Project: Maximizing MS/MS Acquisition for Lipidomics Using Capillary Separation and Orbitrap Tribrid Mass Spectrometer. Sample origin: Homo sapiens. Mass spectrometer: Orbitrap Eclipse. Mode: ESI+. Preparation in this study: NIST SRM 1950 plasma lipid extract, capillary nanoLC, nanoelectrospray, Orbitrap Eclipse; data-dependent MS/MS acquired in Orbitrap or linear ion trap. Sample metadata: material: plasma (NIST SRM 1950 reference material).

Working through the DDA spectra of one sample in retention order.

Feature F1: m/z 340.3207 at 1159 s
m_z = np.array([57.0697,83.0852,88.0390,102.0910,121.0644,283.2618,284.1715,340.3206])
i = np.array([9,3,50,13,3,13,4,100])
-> Ion formula C21H42NO2+; adduct and structure open. Estimated probability 0.99.

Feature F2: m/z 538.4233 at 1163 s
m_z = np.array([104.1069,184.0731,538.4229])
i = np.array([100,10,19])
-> Main product ions: 184.0731 C5H15NO4P+, 104.1069 C5H14NO+. Ion C28H61NO6P+, likely [M+H]+ of C28H60NO6P; structure open. Estimated probability 0.97.

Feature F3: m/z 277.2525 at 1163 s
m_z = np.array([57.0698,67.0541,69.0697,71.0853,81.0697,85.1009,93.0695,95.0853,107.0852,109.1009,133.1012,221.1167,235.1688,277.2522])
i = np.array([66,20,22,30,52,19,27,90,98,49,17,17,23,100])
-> Main product ions: 107.0852 C8H11+, 95.0853 C7H11+, 57.0698 C4H9+. Ion formula C19H33O+; adduct and structure open. Estimated probability 0.99.

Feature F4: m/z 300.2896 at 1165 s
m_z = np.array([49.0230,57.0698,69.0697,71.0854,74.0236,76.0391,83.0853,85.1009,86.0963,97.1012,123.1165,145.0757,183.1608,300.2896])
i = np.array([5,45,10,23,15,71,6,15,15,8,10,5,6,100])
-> Peaks explained: 76.0391 C2H6NO2+, 74.0236 C2H4NO2+, 71.0854 C5H11+, 57.0698 C4H9+. Ion formula C18H38NO2+; adduct and structure open. Class: Carboxylic acids and derivatives. May be an in-source fragment. Estimated probability 1.00.

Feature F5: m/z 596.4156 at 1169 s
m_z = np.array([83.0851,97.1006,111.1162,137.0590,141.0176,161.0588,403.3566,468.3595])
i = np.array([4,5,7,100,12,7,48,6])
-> Ion C33H58NO8+, likely [M+NH4]+ of C33H54O8; structure open. Estimated probability 0.95.

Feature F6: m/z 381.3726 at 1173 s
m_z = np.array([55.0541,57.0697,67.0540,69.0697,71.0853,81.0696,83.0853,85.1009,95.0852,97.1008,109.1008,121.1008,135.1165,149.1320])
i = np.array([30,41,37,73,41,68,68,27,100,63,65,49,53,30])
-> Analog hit: FA 22:1 | [M+H]+ | delta +42.0470 | +C3H6. Likely C25H48O2, observed as [M+H]+. Most simply C3H6 more (longer chain), position undetermined.

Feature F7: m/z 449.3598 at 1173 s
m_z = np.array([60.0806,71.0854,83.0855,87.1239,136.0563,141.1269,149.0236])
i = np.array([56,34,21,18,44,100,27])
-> Ion formula C26H50NaO4+; adduct and structure open. Another ion of the same compound would help confirm this. Estimated probability 0.92.

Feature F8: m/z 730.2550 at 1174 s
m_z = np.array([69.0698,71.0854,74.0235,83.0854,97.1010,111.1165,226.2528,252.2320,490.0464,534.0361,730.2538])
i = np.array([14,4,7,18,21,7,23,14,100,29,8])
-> Formula only (level 4): ion C32H44NO18+; adduct uncertain.

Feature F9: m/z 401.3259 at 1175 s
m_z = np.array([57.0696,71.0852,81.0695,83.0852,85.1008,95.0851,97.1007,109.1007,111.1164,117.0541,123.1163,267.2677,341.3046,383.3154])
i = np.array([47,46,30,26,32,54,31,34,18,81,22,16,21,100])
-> Ion C23H45O5+, likely [M+H]+ of C23H44O5; structure open. Estimated probability 1.00.

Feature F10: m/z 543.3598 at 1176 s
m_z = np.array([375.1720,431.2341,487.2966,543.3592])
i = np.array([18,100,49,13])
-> Fragment formulas: 487.2966 C29H44O4P+, 431.2341 C25H36O4P+, 375.1720 C21H28O4P+. Ion C33H52O4P+, likely [M+H]+ of C33H51O4P; structure open. Estimated probability 0.91.
Candidates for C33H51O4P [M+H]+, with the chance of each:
- CCC(C)OP1(=O)Oc2c(cc(C(C)(C)C)cc2C(C)(C)C)Cc2cc(C(C)(C)C)cc(C(C)(C)C)c2O1 (0.14)
- none of these (0.86)

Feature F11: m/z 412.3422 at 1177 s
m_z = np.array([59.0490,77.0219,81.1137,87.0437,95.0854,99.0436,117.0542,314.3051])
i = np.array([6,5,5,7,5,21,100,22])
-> Ion formula probably C24H46NO4+. Estimated probability 0.70.

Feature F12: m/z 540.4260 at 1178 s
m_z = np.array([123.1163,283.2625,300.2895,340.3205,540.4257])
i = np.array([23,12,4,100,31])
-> Ion formula C31H58NO6+; adduct and structure open. Class: Fatty Acyls. Estimated probability 0.99.

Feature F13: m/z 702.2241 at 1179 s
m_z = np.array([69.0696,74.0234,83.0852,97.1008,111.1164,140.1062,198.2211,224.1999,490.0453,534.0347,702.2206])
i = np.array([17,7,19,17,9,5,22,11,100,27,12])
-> Precursor ion composition C30H40NO18+; no structure assigned.

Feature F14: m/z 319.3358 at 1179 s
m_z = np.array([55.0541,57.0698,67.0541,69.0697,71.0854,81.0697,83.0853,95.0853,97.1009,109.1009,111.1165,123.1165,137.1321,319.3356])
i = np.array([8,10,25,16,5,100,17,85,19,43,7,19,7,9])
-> Ion formula C23H43+; adduct and structure open. Estimated probability 0.99.

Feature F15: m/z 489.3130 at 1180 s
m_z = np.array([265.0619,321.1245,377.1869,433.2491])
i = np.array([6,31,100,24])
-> Ion C29H46O4P+, likely [M+H]+ of C29H45O4P; structure open. Estimated probability 0.92.
Candidates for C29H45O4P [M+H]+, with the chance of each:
- bis(2,4-ditert-butylphenyl) methyl phosphate, COP(=O)(Oc1ccc(C(C)(C)C)cc1C(C)(C)C)Oc1ccc(C(C)(C)C)cc1C(C)(C)C (0.20)
- none of these (0.80)

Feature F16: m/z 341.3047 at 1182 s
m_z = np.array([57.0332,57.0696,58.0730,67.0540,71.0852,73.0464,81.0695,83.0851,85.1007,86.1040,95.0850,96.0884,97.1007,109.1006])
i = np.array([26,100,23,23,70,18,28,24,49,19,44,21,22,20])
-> Main product ions: 95.0850 C7H11+, 85.1007 C6H13+, 71.0852 C5H11+, 57.0696 C4H9+. Ion formula C21H41O3+; adduct and structure open. Class: Glycerolipids. May be an in-source fragment. Estimated probability 1.00.

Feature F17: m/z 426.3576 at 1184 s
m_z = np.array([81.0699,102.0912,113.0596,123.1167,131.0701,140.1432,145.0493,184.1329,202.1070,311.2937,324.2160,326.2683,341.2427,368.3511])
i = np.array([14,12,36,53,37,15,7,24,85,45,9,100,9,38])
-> Assigned ions: 326.2683 C19H36NO3+, 202.1070 C9H16NO4+. Ion formula probably C25H48NO4+. Estimated probability 0.69.

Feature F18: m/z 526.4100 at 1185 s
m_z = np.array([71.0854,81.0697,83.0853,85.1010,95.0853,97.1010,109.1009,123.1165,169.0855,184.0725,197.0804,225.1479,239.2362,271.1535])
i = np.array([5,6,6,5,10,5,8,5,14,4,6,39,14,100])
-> Peaks explained: 271.1535 C14H23O5+, 239.2362 C16H31O+, 225.1479 C13H21O3+, 169.0855 C9H13O3+. Ion formula C30H56NO6+; adduct and structure open. Estimated probability 0.97.

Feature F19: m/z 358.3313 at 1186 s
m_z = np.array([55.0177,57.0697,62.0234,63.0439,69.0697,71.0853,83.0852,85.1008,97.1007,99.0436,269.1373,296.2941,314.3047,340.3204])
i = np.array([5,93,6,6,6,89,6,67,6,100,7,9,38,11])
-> Ion C21H44NO3+, likely [M+H]+ of C21H43NO3; structure open. Estimated probability 0.91.

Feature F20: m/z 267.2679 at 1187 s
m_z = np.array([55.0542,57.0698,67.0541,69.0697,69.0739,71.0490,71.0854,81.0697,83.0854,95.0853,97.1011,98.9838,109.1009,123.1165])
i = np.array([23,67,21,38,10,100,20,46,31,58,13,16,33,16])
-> Ion formula C18H35O+; adduct and structure open. Estimated probability 1.00.

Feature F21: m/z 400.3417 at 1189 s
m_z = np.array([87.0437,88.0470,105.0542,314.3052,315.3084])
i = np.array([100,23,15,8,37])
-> Ion formula C23H46NO4+; adduct and structure open. Estimated probability 0.99.

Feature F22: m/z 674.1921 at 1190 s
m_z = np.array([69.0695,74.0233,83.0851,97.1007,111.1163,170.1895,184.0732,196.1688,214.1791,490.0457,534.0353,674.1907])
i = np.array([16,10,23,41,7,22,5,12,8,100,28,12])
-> Precursor ion composition C28H36NO18+; no structure assigned.

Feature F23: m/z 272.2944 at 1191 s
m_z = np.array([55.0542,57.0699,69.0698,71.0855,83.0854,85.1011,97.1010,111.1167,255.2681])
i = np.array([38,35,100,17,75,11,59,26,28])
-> Ion formula C17H38NO+; adduct and structure open. Estimated probability 0.94.

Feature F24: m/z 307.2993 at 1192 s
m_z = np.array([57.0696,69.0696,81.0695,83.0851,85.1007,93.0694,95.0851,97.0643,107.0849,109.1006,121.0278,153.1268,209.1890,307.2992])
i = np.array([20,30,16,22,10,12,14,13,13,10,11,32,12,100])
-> Ion formula C21H39O+; adduct and structure open. Estimated probability 0.99.

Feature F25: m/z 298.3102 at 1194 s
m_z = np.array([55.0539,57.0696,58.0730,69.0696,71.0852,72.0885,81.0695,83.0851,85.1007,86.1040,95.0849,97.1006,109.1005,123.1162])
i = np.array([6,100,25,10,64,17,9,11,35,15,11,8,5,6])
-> Ion formula C19H40NO+; adduct and structure open. Estimated probability 1.00.

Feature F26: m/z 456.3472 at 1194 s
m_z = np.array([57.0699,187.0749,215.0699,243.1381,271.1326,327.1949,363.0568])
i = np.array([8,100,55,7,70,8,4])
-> Fragments: 271.1326 C17H19O3+, 215.0699 C13H11O3+, 187.0749 C12H11O2+, 57.0699 C4H9+. Ion formula probably C29H46NO3+. Estimated probability 0.79.

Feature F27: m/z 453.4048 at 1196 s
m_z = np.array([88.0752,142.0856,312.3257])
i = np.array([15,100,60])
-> Fragment formulas: 312.3257 C20H42NO+, 142.0856 C7H12NO2+, 88.0752 C4H10NO+. Formula C27H52N2O3 ([M+H]+), rings plus double bonds: 3. No structure assigned.

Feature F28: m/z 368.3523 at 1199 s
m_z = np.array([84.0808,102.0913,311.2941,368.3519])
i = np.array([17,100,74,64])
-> Main product ions: 311.2941 C20H39O2+, 102.0913 C5H12NO+. Ion formula probably C23H46NO2+. Estimated probability 0.80.

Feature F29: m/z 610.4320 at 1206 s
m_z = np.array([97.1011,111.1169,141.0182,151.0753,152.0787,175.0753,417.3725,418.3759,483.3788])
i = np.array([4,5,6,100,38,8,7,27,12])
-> Fragments: 417.3725 C28H49O2+, 175.0753 C11H11O2+, 151.0753 C9H11O2+, 141.0182 C6H5O4+. Ion C34H60NO8+, likely [M+NH4]+ of C34H56O8; structure open. Class: Prenol lipids. Estimated probability 0.94.
Candidates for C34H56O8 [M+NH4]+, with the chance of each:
- Cc1c(OC2OC(C(=O)O)C(O)C(O)C2O)cc2c(c1C)OC(C)(CCCC(C)CCCC(C)CCCC(C)C)CC2 (in silico) (0.11)
- none of these (0.89)

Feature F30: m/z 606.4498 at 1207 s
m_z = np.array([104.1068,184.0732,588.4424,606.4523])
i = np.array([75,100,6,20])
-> Level 3: LPC 24:1 | C32H64NO7P | [M+H]+.

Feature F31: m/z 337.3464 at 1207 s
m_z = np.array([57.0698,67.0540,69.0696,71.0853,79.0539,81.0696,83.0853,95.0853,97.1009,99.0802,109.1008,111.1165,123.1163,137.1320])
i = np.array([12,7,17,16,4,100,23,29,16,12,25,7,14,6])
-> Ion formula C23H45O+; adduct and structure open. Estimated probability 0.94.

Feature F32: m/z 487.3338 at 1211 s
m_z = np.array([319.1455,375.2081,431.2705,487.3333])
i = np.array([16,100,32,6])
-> Ion C30H48O3P+, likely [M+H]+ of C30H47O3P; structure open. Class: Benzene and substituted derivatives. Estimated probability 0.98.
Candidates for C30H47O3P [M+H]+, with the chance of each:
- CCP(=O)(Oc1ccc(C(C)(C)C)cc1C(C)(C)C)Oc1ccc(C(C)(C)C)cc1C(C)(C)C (in silico) (0.08)
- bis(2,4-ditert-butyl-6-methylphenyl) hydrogen phosphite, Cc1cc(C(C)(C)C)cc(C(C)(C)C)c1OP(O)Oc1c(C)cc(C(C)(C)C)cc1C(C)(C)C (0.06)
- bis(2,4-ditert-butylphenyl) ethyl phosphite, CCOP(Oc1ccc(C(C)(C)C)cc1C(C)(C)C)Oc1ccc(C(C)(C)C)cc1C(C)(C)C (0.04)
- bis(2,6-ditert-butyl-4-methylphenyl) hydrogen phosphite, Cc1cc(C(C)(C)C)c(OP(O)Oc2c(C(C)(C)C)cc(C)cc2C(C)(C)C)c(C(C)(C)C)c1 (0.04)
- none of these (0.78)

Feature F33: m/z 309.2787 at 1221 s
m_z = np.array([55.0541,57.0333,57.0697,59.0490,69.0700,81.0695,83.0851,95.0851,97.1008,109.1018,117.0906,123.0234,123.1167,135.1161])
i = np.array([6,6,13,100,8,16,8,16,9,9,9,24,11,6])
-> Fragment formulas: 95.0851 C7H11+, 81.0695 C6H9+, 59.0490 C3H7O+. Ion formula C20H37O2+; adduct and structure open. Estimated probability 0.99.
